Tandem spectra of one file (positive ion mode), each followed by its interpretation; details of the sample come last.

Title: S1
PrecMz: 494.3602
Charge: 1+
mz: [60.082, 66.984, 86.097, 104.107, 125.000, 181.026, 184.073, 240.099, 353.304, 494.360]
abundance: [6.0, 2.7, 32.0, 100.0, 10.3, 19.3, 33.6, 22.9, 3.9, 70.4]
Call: C25H53NO6P+; most likely C25H52NO6P as [M+H]+. No structure assigned. Likely class: Glycerophospholipids. RT 15.3 min.
Fragment ions: m/z 494.360 C25H53NO6P+ precursor; m/z 240.099 C8H19NO5P+; m/z 184.073 C5H15NO4P+; m/z 181.026 C5H10O5P+; m/z 125.000 C2H6O4P+; m/z 104.107 C5H14NO+; m/z 86.097 C5H12N+; m/z 60.082 C3H10N+

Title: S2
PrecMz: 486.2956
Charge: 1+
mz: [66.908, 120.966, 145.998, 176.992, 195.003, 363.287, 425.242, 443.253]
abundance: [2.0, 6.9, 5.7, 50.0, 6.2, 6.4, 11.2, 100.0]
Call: [M+Na]+ of LPE O-18:2, C23H46NO6P. RT 15.3 min.
Fragment ions: m/z 443.253 C21H41NaO6P+ (loss of C2H5N); m/z 425.242 C21H39NaO5P+ (loss of C2H7NO); m/z 195.003 C3H9NaO6P+; m/z 176.992 C3H7NaO5P+; m/z 145.998 C2H6NNaO3P+

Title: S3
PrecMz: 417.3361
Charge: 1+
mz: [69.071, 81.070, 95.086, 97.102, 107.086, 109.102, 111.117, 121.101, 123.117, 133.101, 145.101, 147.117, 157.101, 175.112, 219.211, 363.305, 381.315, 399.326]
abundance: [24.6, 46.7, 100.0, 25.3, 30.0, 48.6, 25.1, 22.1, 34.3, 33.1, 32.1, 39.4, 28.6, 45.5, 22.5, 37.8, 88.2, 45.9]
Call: Composition C27H45O3+; not identified further. RT 15.4 min.
Fragment ions: m/z 399.326 C27H43O2+ (loss of H2O); m/z 363.305 C27H39+ (loss of 3 H2O); m/z 219.211 C16H27+; m/z 175.112 C12H15O+; m/z 157.101 C12H13+; m/z 147.117 C11H15+; m/z 145.101 C11H13+; m/z 133.101 C10H13+; m/z 123.117 C9H15+; m/z 111.117 C8H15+; m/z 109.102 C8H13+; m/z 107.086 C8H11+; m/z 97.102 C7H13+; m/z 95.086 C7H11+; m/z 81.070 C6H9+; m/z 69.071 C5H9+
Chance of each structure for C27H44O3 [M+H]+: Calcitriol, C=C1C(=CC=C2CCCC3(C)C2CCC3C(C)CCCC(C)(C)O)CC(O)CC1O: 0.07; C=C1CCC(O)C(O)C1=CC=C1CCCC2(C)C1CCC2C(C)CCCC(C)(C)O: 0.05; Tacalcitol, C=C1C(=CC=C2CCCC3(C)C2CCC3C(C)CCC(O)C(C)C)CC(O)CC1O: 0.04; something else: 0.84

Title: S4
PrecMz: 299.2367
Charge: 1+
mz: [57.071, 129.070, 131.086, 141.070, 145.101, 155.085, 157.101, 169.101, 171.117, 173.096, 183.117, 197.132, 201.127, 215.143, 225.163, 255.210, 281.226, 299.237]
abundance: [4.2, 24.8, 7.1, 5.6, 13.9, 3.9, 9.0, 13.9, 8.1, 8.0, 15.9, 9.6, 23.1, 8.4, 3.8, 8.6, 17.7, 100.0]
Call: Composition C21H31O+; not identified further. RT 15.4 min.
Fragment ions: m/z 299.237 C21H31O+ precursor; m/z 255.210 C19H27+ (loss of C2H4O); m/z 225.163 C17H21+ (loss of C4H10O); m/z 215.143 C15H19O+ (loss of C6H12); m/z 201.127 C14H17O+ (loss of C7H14); m/z 197.132 C15H17+; m/z 183.117 C14H15+; m/z 173.096 C12H13O+; m/z 171.117 C13H15+; m/z 169.101 C13H13+; m/z 157.101 C12H13+; m/z 155.085 C12H11+; m/z 145.101 C11H13+; m/z 141.070 C11H9+; m/z 131.086 C10H11+; m/z 129.070 C10H9+; m/z 57.071 C4H9+

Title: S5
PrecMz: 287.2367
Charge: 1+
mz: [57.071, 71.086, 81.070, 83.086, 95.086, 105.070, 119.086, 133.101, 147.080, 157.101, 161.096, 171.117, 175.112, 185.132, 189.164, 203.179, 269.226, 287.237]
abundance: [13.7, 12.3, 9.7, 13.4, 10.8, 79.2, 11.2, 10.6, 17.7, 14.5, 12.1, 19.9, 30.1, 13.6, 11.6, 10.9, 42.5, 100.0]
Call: Composition C20H31O+; not identified further. RT 15.4 min.
Fragment ions: m/z 287.237 C20H31O+ precursor; m/z 203.179 C15H23+ (loss of C5H8O); m/z 189.164 C14H21+ (loss of C6H10O); m/z 185.132 C14H17+; m/z 175.112 C12H15O+; m/z 171.117 C13H15+; m/z 161.096 C11H13O+; m/z 157.101 C12H13+; m/z 147.080 C10H11O+; m/z 133.101 C10H13+; m/z 119.086 C9H11+; m/z 105.070 C8H9+; m/z 95.086 C7H11+; m/z 83.086 C6H11+; m/z 81.070 C6H9+; m/z 71.086 C5H11+; m/z 57.071 C4H9+

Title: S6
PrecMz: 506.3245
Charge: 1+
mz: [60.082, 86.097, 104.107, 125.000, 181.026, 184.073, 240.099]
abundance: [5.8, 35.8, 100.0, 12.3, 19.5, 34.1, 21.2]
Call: Level 3: LPC 17:2 | C25H48NO7P | [M+H]+. RT 15.5 min.
Fragment ions: m/z 240.099 C8H19NO5P+; m/z 184.073 C5H15NO4P+; m/z 181.026 C5H10O5P+; m/z 125.000 C2H6O4P+; m/z 104.107 C5H14NO+; m/z 86.097 C5H12N+; m/z 60.082 C3H10N+

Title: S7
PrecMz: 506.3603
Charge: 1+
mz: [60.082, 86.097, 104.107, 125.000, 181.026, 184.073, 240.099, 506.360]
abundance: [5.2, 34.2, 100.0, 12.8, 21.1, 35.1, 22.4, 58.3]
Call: [M+H]+ of LPC O-18:2, C26H52NO6P. RT 15.5 min.
Fragment ions: m/z 506.360 C26H53NO6P+ precursor; m/z 240.099 C8H19NO5P+; m/z 184.073 C5H15NO4P+; m/z 181.026 C5H10O5P+; m/z 125.000 C2H6O4P+; m/z 104.107 C5H14NO+; m/z 86.097 C5H12N+; m/z 60.082 C3H10N+

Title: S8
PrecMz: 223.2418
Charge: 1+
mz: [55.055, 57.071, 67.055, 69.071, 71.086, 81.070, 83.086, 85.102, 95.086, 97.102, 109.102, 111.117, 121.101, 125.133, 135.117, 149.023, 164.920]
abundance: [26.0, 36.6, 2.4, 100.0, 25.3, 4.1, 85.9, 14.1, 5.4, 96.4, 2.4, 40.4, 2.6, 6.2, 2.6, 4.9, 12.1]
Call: Composition C16H31+; not identified further. RT 15.6 min.
Fragment ions: m/z 125.133 C9H17+ (loss of C7H14); m/z 111.117 C8H15+; m/z 97.102 C7H13+; m/z 95.086 C7H11+; m/z 85.102 C6H13+; m/z 83.086 C6H11+; m/z 81.070 C6H9+; m/z 71.086 C5H11+; m/z 69.071 C5H9+; m/z 57.071 C4H9+; m/z 55.055 C4H7+

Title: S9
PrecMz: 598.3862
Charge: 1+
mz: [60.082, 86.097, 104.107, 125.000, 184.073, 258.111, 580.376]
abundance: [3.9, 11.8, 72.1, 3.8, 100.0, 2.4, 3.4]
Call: LPC 24:5, C32H56NO7P, [M+H]+; lysophosphatidylcholine by its class-specific fragments. RT 15.6 min.
Fragment ions: m/z 184.073 C5H15NO4P+; m/z 104.107 C5H14NO+; m/z 86.097 C5H12N+

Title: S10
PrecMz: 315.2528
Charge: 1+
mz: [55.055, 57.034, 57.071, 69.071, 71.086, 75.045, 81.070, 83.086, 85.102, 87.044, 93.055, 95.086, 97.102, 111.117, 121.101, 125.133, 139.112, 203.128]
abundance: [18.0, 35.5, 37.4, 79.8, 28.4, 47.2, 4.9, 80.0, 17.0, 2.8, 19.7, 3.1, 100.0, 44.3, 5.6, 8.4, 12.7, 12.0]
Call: C18H35O4+; most likely C18H34O4 as [M+H]+. No structure assigned. RT 15.6 min.
Fragment ions: m/z 203.128 C10H19O4+; m/z 139.112 C9H15O+; m/z 125.133 C9H17+; m/z 111.117 C8H15+; m/z 97.102 C7H13+; m/z 93.055 C3H9O3+; m/z 85.102 C6H13+; m/z 83.086 C6H11+; m/z 81.070 C6H9+; m/z 75.045 C3H7O2+; m/z 71.086 C5H11+; m/z 69.071 C5H9+; m/z 57.071 C4H9+; m/z 57.034 C3H5O+; m/z 55.055 C4H7+

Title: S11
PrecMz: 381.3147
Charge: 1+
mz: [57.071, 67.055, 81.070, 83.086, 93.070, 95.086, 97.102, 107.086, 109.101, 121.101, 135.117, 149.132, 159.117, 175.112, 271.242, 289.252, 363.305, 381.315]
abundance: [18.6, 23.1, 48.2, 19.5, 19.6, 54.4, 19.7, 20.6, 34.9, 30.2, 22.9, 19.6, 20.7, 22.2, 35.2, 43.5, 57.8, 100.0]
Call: Composition C27H41O+; not identified further. RT 15.7 min.
Fragment ions: m/z 381.315 C27H41O+ precursor; m/z 363.305 C27H39+ (loss of H2O); m/z 175.112 C12H15O+; m/z 159.117 C12H15+; m/z 149.132 C11H17+; m/z 135.117 C10H15+; m/z 109.101 C8H13+; m/z 107.086 C8H11+; m/z 97.102 C7H13+; m/z 95.086 C7H11+; m/z 93.070 C7H9+; m/z 83.086 C6H11+; m/z 81.070 C6H9+; m/z 67.055 C5H7+; m/z 57.071 C4H9+

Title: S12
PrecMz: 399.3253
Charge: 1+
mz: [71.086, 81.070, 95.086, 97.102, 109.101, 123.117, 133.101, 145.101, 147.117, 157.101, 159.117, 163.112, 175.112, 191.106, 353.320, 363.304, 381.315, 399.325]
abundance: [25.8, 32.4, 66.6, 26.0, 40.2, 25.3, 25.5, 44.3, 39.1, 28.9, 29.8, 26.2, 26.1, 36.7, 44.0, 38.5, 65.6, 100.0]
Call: Composition C27H43O2+; not identified further. Likely class: Steroids and steroid derivatives. RT 15.8 min.
Fragment ions: m/z 399.325 C27H43O2+ precursor; m/z 191.106 C12H15O2+; m/z 175.112 C12H15O+; m/z 163.112 C11H15O+; m/z 159.117 C12H15+; m/z 157.101 C12H13+; m/z 147.117 C11H15+; m/z 145.101 C11H13+; m/z 133.101 C10H13+; m/z 123.117 C9H15+; m/z 109.101 C8H13+; m/z 97.102 C7H13+; m/z 95.086 C7H11+; m/z 81.070 C6H9+; m/z 71.086 C5H11+
Chance of each structure: CC(C)CCCC(C)C1CCC2C3CC(O)C4(O)CC(O)CC(=O)C4(C)C3CCC12C as [M+H-2H2O]+: 0.04; CC(C)CCCC(C)C1CCC2C3C(=O)C4OC45CC(O)CCC5(C)C3CCC12C as [M+H-H2O]+: 0.04; 1alpha,25-Dihydroxy-previtamin D3, CC1=C(C=CC2=CCCC3(C)C2CCC3C(C)CCCC(C)(C)O)CC(O)CC1O as [M+H-H2O]+: 0.03; something else: 0.89

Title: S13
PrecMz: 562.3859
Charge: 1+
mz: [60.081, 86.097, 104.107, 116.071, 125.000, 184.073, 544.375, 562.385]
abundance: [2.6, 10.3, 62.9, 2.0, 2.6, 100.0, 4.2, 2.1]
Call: lysophosphatidylcholine; LPC 21:2; C29H56NO7P; [M+H]+. RT 15.8 min.
Fragment ions: m/z 562.385 C29H57NO7P+ precursor; m/z 184.073 C5H15NO4P+; m/z 104.107 C5H14NO+; m/z 86.097 C5H12N+

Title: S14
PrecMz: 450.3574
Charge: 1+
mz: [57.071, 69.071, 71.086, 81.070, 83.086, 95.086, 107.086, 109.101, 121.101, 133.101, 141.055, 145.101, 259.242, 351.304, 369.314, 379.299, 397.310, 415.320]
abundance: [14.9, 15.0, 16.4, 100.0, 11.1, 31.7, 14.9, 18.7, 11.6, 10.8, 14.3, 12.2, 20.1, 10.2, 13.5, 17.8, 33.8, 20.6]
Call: C27H48NO4+; most likely C27H44O4 as [M+NH4]+. No structure assigned. RT 15.8 min.
Fragment ions: m/z 415.320 C27H43O3+ (loss of H2O + NH3); m/z 379.299 C27H39O+ (loss of H9NO3); m/z 145.101 C11H13+; m/z 141.055 C7H9O3+; m/z 133.101 C10H13+; m/z 109.101 C8H13+; m/z 107.086 C8H11+; m/z 95.086 C7H11+; m/z 83.086 C6H11+; m/z 81.070 C6H9+; m/z 71.086 C5H11+; m/z 69.071 C5H9+; m/z 57.071 C4H9+
Chance of each structure for C27H44O4 [M+NH4]+: Calcitetrol, C=C1C(=CC=C2CCCC3(C)C2CCC3C(C)CCC(O)C(C)(C)O)CC(O)CC1O: 0.18; CC(C)CCCC(C)C1CCC2C3C4OCC5(CCC(O)CC5(O)C4=O)C3CCC12C: 0.05; CC(C)CCCC(C)C1CCC2C3=CC(O)C45CC(O)CCC4(C)C3(CCC21C)OO5: 0.04; CC(C)CCCC(C)C1CCC2C3CC(O)C45OC4OC(=O)CCC5(C)C3CCC12C: 0.04; something else: 0.69

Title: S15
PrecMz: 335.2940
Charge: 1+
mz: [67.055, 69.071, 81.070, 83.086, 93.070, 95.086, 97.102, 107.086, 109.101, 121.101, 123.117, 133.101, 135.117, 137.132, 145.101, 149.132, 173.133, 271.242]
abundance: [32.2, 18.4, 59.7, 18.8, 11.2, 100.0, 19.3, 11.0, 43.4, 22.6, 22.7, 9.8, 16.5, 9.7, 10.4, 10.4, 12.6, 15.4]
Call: Composition C22H39O2+; not identified further. RT 15.9 min.
Fragment ions: m/z 271.242 C20H31+ (loss of C2H8O2); m/z 173.133 C13H17+; m/z 149.132 C11H17+; m/z 145.101 C11H13+; m/z 137.132 C10H17+; m/z 135.117 C10H15+; m/z 133.101 C10H13+; m/z 123.117 C9H15+; m/z 109.101 C8H13+; m/z 107.086 C8H11+; m/z 97.102 C7H13+; m/z 95.086 C7H11+; m/z 93.070 C7H9+; m/z 83.086 C6H11+; m/z 81.070 C6H9+; m/z 69.071 C5H9+; m/z 67.055 C5H7+

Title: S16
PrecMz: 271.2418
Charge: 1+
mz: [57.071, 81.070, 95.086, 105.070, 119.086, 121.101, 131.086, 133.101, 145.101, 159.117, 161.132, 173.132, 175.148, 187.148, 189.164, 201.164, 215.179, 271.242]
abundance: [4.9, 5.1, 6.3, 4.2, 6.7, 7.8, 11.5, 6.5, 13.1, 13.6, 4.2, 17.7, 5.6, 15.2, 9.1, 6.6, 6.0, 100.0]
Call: Composition C20H31+; not identified further. Possibly an in-source product of S15. RT 15.9 min.
Fragment ions: m/z 271.242 C20H31+ precursor; m/z 215.179 C16H23+ (loss of C4H8); m/z 201.164 C15H21+ (loss of C5H10); m/z 189.164 C14H21+ (loss of C6H10); m/z 187.148 C14H19+ (loss of C6H12); m/z 175.148 C13H19+ (loss of C7H12); m/z 173.132 C13H17+ (loss of C7H14); m/z 161.132 C12H17+; m/z 159.117 C12H15+; m/z 145.101 C11H13+; m/z 133.101 C10H13+; m/z 131.086 C10H11+; m/z 119.086 C9H11+; m/z 105.070 C8H9+; m/z 95.086 C7H11+; m/z 81.070 C6H9+; m/z 57.071 C4H9+

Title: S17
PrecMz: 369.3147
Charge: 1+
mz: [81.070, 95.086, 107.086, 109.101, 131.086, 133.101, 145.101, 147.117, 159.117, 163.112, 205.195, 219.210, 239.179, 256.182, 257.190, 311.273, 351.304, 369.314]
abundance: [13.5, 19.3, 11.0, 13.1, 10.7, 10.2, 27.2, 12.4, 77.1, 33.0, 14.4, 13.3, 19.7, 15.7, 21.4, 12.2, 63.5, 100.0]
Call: Composition C26H41O+; not identified further. RT 16.0 min.
Fragment ions: m/z 369.314 C26H41O+ precursor; m/z 239.179 C18H23+; m/z 219.210 C16H27+; m/z 205.195 C15H25+; m/z 163.112 C11H15O+; m/z 159.117 C12H15+; m/z 147.117 C11H15+; m/z 145.101 C11H13+; m/z 133.101 C10H13+; m/z 131.086 C10H11+; m/z 109.101 C8H13+; m/z 107.086 C8H11+; m/z 95.086 C7H11+; m/z 81.070 C6H9+

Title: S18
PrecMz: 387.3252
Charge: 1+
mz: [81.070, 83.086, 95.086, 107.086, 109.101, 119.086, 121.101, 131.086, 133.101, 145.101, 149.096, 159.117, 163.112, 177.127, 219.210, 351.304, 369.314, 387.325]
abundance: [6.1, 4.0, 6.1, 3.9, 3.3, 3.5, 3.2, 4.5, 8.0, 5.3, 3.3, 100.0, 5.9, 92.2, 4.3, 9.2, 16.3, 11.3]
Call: Composition C26H43O2+; not identified further. RT 16.0 min.
Fragment ions: m/z 387.325 C26H43O2+ precursor; m/z 219.210 C16H27+; m/z 177.127 C12H17O+; m/z 163.112 C11H15O+; m/z 159.117 C12H15+; m/z 145.101 C11H13+; m/z 133.101 C10H13+; m/z 131.086 C10H11+; m/z 95.086 C7H11+; m/z 81.070 C6H9+

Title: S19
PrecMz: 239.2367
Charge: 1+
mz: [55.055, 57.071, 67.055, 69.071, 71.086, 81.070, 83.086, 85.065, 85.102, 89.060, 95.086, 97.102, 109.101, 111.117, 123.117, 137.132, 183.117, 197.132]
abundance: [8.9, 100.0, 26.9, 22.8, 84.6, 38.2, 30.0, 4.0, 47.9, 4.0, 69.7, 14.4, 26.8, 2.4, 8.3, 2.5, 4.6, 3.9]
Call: Composition C16H31O+; not identified further. Likely class: Fatty Acyls. RT 16.0 min.
Fragment ions: m/z 123.117 C9H15+; m/z 109.101 C8H13+; m/z 97.102 C7H13+; m/z 95.086 C7H11+; m/z 85.102 C6H13+; m/z 83.086 C6H11+; m/z 81.070 C6H9+; m/z 71.086 C5H11+; m/z 69.071 C5H9+; m/z 67.055 C5H7+; m/z 57.071 C4H9+; m/z 55.055 C4H7+

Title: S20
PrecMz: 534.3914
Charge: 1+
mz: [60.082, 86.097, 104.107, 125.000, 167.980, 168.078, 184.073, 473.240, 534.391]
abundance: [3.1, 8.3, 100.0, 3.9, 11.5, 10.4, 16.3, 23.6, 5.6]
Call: Composition C28H57NO6P+; not identified further. Likely class: Glycerophospholipids. RT 16.0 min.
Fragment ions: m/z 534.391 C28H57NO6P+ precursor; m/z 184.073 C5H15NO4P+; m/z 168.078 C5H15NO3P+; m/z 104.107 C5H14NO+; m/z 86.097 C5H12N+

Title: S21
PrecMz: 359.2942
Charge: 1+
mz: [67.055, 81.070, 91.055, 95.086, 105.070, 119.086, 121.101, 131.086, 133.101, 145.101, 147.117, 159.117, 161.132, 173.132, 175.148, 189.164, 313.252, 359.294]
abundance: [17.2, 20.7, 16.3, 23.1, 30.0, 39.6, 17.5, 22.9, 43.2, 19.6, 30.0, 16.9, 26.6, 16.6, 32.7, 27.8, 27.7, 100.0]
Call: Level 4: C24H39O2+. RT 16.0 min.
Fragment ions: m/z 359.294 C24H39O2+ precursor; m/z 189.164 C14H21+; m/z 175.148 C13H19+; m/z 173.132 C13H17+; m/z 161.132 C12H17+; m/z 159.117 C12H15+; m/z 147.117 C11H15+; m/z 145.101 C11H13+; m/z 133.101 C10H13+; m/z 131.086 C10H11+; m/z 119.086 C9H11+; m/z 105.070 C8H9+; m/z 95.086 C7H11+; m/z 91.055 C7H7+; m/z 81.070 C6H9+; m/z 67.055 C5H7+

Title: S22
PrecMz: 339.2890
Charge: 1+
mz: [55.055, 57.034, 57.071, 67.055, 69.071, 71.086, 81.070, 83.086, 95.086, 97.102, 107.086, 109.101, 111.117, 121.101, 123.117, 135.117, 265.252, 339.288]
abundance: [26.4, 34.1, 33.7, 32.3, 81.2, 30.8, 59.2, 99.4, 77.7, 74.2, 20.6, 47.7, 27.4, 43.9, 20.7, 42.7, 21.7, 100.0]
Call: Composition C21H39O3+; not identified further. Likely class: Glycerolipids. RT 16.1 min.
Fragment ions: m/z 339.288 C21H39O3+ precursor; m/z 135.117 C10H15+; m/z 123.117 C9H15+; m/z 111.117 C8H15+; m/z 109.101 C8H13+; m/z 107.086 C8H11+; m/z 97.102 C7H13+; m/z 95.086 C7H11+; m/z 83.086 C6H11+; m/z 81.070 C6H9+; m/z 71.086 C5H11+; m/z 69.071 C5H9+; m/z 67.055 C5H7+; m/z 57.071 C4H9+; m/z 57.034 C3H5O+; m/z 55.055 C4H7+

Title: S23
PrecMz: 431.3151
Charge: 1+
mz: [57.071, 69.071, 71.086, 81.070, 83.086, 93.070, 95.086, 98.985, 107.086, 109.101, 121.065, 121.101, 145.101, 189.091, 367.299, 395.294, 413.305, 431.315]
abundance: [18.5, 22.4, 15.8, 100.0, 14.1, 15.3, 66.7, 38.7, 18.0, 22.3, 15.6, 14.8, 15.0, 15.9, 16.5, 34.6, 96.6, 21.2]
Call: Composition C27H43O4+; not identified further. RT 16.1 min.
Fragment ions: m/z 431.315 C27H43O4+ precursor; m/z 189.091 C12H13O2+; m/z 145.101 C11H13+; m/z 121.065 C8H9O+; m/z 109.101 C8H13+; m/z 107.086 C8H11+; m/z 95.086 C7H11+; m/z 93.070 C7H9+; m/z 83.086 C6H11+; m/z 81.070 C6H9+; m/z 71.086 C5H11+; m/z 69.071 C5H9+; m/z 57.071 C4H9+

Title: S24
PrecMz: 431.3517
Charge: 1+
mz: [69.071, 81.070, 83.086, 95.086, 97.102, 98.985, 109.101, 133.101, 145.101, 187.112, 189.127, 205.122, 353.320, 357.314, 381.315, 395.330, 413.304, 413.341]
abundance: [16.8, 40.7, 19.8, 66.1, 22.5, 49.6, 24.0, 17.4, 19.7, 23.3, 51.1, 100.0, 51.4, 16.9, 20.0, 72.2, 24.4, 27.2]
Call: Composition C28H47O3+; not identified further. RT 16.2 min.
Fragment ions: m/z 205.122 C13H17O2+; m/z 189.127 C13H17O+; m/z 187.112 C13H15O+; m/z 145.101 C11H13+; m/z 133.101 C10H13+; m/z 109.101 C8H13+; m/z 97.102 C7H13+; m/z 95.086 C7H11+; m/z 83.086 C6H11+; m/z 81.070 C6H9+; m/z 69.071 C5H9+
Chance of each structure for C28H46O3 [M+H]+: 4alpha-carboxy-5alpha-cholest-8-ene-3beta-ol, CC(C)CCCC(C)C1CCC2C3=C(CCC21C)C1(C)CCC(O)C(C(=O)O)C1CC3: 0.06; CC(C)CCCC(C)C1CCC2C3CC=C4CC(O)CCC4(CC(=O)O)C3CCC12C: 0.05; something else: 0.89

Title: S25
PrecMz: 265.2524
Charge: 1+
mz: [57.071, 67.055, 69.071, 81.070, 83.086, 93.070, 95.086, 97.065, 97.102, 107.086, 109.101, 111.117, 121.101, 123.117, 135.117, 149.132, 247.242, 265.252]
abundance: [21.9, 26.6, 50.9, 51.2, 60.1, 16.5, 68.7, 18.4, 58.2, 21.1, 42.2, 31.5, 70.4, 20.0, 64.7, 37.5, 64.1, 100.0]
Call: Composition C18H33O+; not identified further. Likely class: Fatty Acyls. RT 16.2 min.
Fragment ions: m/z 265.252 C18H33O+ precursor; m/z 247.242 C18H31+ (loss of H2O); m/z 149.132 C11H17+; m/z 135.117 C10H15+; m/z 123.117 C9H15+; m/z 111.117 C8H15+; m/z 109.101 C8H13+; m/z 107.086 C8H11+; m/z 97.102 C7H13+; m/z 97.065 C6H9O+; m/z 95.086 C7H11+; m/z 93.070 C7H9+; m/z 83.086 C6H11+; m/z 81.070 C6H9+; m/z 69.071 C5H9+; m/z 67.055 C5H7+; m/z 57.071 C4H9+

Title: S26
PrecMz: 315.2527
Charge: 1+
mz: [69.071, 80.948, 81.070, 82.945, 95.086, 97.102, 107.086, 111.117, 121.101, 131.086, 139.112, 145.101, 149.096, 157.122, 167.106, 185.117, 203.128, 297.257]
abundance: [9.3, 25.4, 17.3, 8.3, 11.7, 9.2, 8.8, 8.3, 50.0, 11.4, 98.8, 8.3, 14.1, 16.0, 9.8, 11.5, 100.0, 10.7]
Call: C18H35O4+; most likely C18H34O4 as [M+H]+. No structure assigned. Likely class: Fatty Acyls. RT 16.4 min.
Fragment ions: m/z 203.128 C10H19O4+; m/z 185.117 C10H17O3+; m/z 167.106 C10H15O2+; m/z 157.122 C9H17O2+; m/z 149.096 C10H13O+; m/z 145.101 C11H13+; m/z 139.112 C9H15O+; m/z 131.086 C10H11+; m/z 111.117 C8H15+; m/z 107.086 C8H11+; m/z 97.102 C7H13+; m/z 95.086 C7H11+; m/z 81.070 C6H9+; m/z 69.071 C5H9+
Chance of each structure for C18H34O4 [M+H]+: Dibutyl sebacate, CCCCOC(=O)CCCCCCCCC(=O)OCCCC: 0.27; bis(2-methylpropyl) decanedioate, CC(C)COC(=O)CCCCCCCCC(=O)OCC(C)C: 0.06; 1-O-butyl 10-O-(2-methylpropyl) decanedioate, CCCCOC(=O)CCCCCCCCC(=O)OCC(C)C: 0.03; something else: 0.64

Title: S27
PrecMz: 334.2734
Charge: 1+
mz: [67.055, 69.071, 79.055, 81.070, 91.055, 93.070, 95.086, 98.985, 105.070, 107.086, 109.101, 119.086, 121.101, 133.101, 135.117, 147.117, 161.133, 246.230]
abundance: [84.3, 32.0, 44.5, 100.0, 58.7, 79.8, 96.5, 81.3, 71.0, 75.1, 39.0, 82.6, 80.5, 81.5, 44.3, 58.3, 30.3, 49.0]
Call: Composition C21H36NO2+; not identified further. RT 16.4 min.
Fragment ions: m/z 161.133 C12H17+; m/z 147.117 C11H15+; m/z 135.117 C10H15+; m/z 133.101 C10H13+; m/z 119.086 C9H11+; m/z 109.101 C8H13+; m/z 107.086 C8H11+; m/z 105.070 C8H9+; m/z 95.086 C7H11+; m/z 93.070 C7H9+; m/z 91.055 C7H7+; m/z 81.070 C6H9+; m/z 79.055 C6H7+; m/z 69.071 C5H9+; m/z 67.055 C5H7+

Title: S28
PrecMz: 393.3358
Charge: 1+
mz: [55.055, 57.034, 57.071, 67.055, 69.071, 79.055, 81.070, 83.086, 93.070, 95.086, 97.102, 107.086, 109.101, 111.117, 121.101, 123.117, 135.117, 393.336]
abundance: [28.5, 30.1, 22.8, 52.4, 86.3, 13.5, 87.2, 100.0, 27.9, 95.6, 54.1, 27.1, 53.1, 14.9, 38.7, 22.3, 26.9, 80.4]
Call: Composition C25H45O3+; not identified further. Likely class: Glycerolipids. RT 16.4 min.
Fragment ions: m/z 393.336 C25H45O3+ precursor; m/z 135.117 C10H15+; m/z 123.117 C9H15+; m/z 111.117 C8H15+; m/z 109.101 C8H13+; m/z 107.086 C8H11+; m/z 97.102 C7H13+; m/z 95.086 C7H11+; m/z 93.070 C7H9+; m/z 83.086 C6H11+; m/z 81.070 C6H9+; m/z 79.055 C6H7+; m/z 69.071 C5H9+; m/z 67.055 C5H7+; m/z 57.071 C4H9+; m/z 57.034 C3H5O+; m/z 55.055 C4H7+

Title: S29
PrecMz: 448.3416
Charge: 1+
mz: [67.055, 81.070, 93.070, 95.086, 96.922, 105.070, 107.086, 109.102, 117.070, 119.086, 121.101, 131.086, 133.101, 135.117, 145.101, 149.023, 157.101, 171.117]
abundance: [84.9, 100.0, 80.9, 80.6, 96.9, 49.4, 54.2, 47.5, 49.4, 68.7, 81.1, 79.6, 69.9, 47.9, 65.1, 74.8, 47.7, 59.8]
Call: Composition C27H46NO4+; not identified further. RT 16.4 min.
Fragment ions: m/z 171.117 C13H15+; m/z 157.101 C12H13+; m/z 149.023 C8H5O3+; m/z 145.101 C11H13+; m/z 135.117 C10H15+; m/z 133.101 C10H13+; m/z 131.086 C10H11+; m/z 119.086 C9H11+; m/z 117.070 C9H9+; m/z 109.102 C8H13+; m/z 107.086 C8H11+; m/z 105.070 C8H9+; m/z 95.086 C7H11+; m/z 93.070 C7H9+; m/z 81.070 C6H9+; m/z 67.055 C5H7+

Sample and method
Study organism: Bathymodiolus antarcticus|1684310
MS platform: Q Exactive
Preparation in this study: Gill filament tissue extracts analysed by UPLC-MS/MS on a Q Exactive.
This injection: material: gill filament
Data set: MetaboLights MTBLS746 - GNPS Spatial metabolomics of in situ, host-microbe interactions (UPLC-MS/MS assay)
Tags: GNPS Metabolomics MetaboLights
Accession: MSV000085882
